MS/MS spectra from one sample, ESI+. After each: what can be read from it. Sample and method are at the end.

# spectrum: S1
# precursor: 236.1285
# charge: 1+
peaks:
236.128  100 [C13H18NO3+ (precursor)]
218.117  7 [C13H16NO2+ (H2O lost)]
176.107  3 [C11H14NO+ (C2H4O2 lost)]
218.080  2
192.102  2 [C11H14NO2+ (C2H4O lost)]
190.122  2 [C12H16NO+ (CH2O2 lost)]
162.092  2 [C10H12NO+ (C3H6O2 lost)]
190.085  1
200.106  1
208.024  1
183.066  1
174.128  1 [C12H16N+ (CH2O3 lost)]
201.075  1
155.070  1 [C8H11O3+ (C5H7N lost)]
178.086  1 [C10H12NO2+ (C3H6O lost)]
183.101  1 [C10H15O3+ (C3H3N lost)]
141.054  1 [C7H9O3+ (C6H9N lost)]
212.946  1
84.960  1
176.070  1 [C10H10NO2+ (C3H8O lost)]
95.049  1 [C6H7O+ (C7H11NO2 lost)]
111.044  1 [C6H7O2+ (C7H11NO lost)]
//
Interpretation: Ion formula C13H18NO3+; adduct and structure open. Eluted at 1.2 min.
Ranked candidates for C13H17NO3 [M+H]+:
- 0.16 Virosine B, O=C1C=C2CC3C(O)CC2(O1)C1CCCCN31
- 0.04 O=C1C=C2CC(O)C3CC2(O1)C1CCCCN31
- 0.03 O=C1C=C2C(O)CC3CC2(O1)C1CCCCN31
- 0.77 not listed

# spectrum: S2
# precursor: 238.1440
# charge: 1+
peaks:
238.144  100 [C13H20NO3+ (precursor)]
179.070  58 [C10H11O3+ (C3H9N lost)]
119.049  24 [C8H7O+ (C5H13NO2 lost)]
178.086  14 [C10H12NO2+ (C3H8O lost)]
91.054  9 [C7H7+ (C6H13NO3 lost)]
107.086  7 [C8H11+ (C5H9NO3 lost)]
220.097  7
171.065  4
220.132  3
124.076  3 [C7H10NO+ (C6H10O2 lost)]
141.054  3 [C7H9O3+ (C6H11N lost)]
192.102  2 [C11H14NO2+ (C2H6O lost)]
151.076  2
105.070  2
120.057  2
185.081  2
220.063  2
125.060  1
79.054  1
111.044  1
99.044  1
174.092  1
//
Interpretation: Ion formula C13H20NO3+; adduct and structure open. Eluted at 1.2 min.

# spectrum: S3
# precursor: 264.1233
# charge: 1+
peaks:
264.124  100 [C14H18NO4+ (precursor)]
144.066  21 [C6H10NO3+ (C8H8O lost)]
246.111  5
218.117  3 [C13H16NO2+ (CH2O2 lost)]
158.060  2 [C10H8NO+ (C4H10O3 lost)]
190.071  2
246.150  2
204.101  2 [C12H14NO2+ (C2H4O2 lost)]
232.117  2
202.122  2 [C13H16NO+ (CH2O3 lost)]
218.081  2 [C12H12NO3+ (C2H6O lost)]
214.107  1 [C10H16NO4+ (C4H2 lost)]
247.107  1
134.081  1 [C5H12NO3+ (C9H6O lost)]
246.076  1
236.092  1 [C12H14NO4+ (C2H4 lost)]
111.044  1 [C6H7O2+ (C8H11NO2 lost)]
211.097  1 [C11H15O4+ (C3H3N lost)]
83.049  1 [C5H7O+ (C9H11NO3 lost)]
85.029  1 [C4H5O2+ (C10H13NO2 lost)]
84.045  1 [C4H6NO+ (C10H12O3 lost)]
104.071  1 [C4H10NO2+ (C10H8O2 lost)]
//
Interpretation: Ion formula C14H18NO4+; adduct and structure open. Eluted at 1.1 min.

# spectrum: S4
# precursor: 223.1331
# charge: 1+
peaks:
123.080  100
101.060  46 [C5H9O2+ (C8H10O lost)]
205.124  4
205.029  4
205.099  3
149.023  2
//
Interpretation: C13H19O3+; most likely C13H18O3 as [M+H]+. No structure assigned. Eluted at 1.2 min.

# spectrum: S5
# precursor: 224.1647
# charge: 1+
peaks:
151.076  100 [C9H11O2+ (C4H11N lost)]
224.164  88 [C13H22NO2+ (precursor)]
109.065  56 [C7H9O+ (C6H13NO lost)]
124.084  44
123.080  26
127.039  24
101.060  20 [C5H9O2+ (C8H13N lost)]
206.080  16
102.063  11
206.116  9
143.034  6
178.086  6
133.065  6
171.029  5
175.060  4
91.054  4
157.050  4
178.122  3
139.003  3
164.071  3
97.028  3
180.101  2
//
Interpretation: Ion formula C13H22NO2+; adduct and structure open. Eluted at 1.2 min.

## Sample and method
Source given for the study: environmental samples
MS platform: Q Exactive
Preparation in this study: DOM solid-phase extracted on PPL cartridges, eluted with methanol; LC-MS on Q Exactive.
Extract: PPL solid-phase extraction, methanol
Material: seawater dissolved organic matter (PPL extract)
Setting: water depth 2 m
Title: DOM - Patagonia Fjord
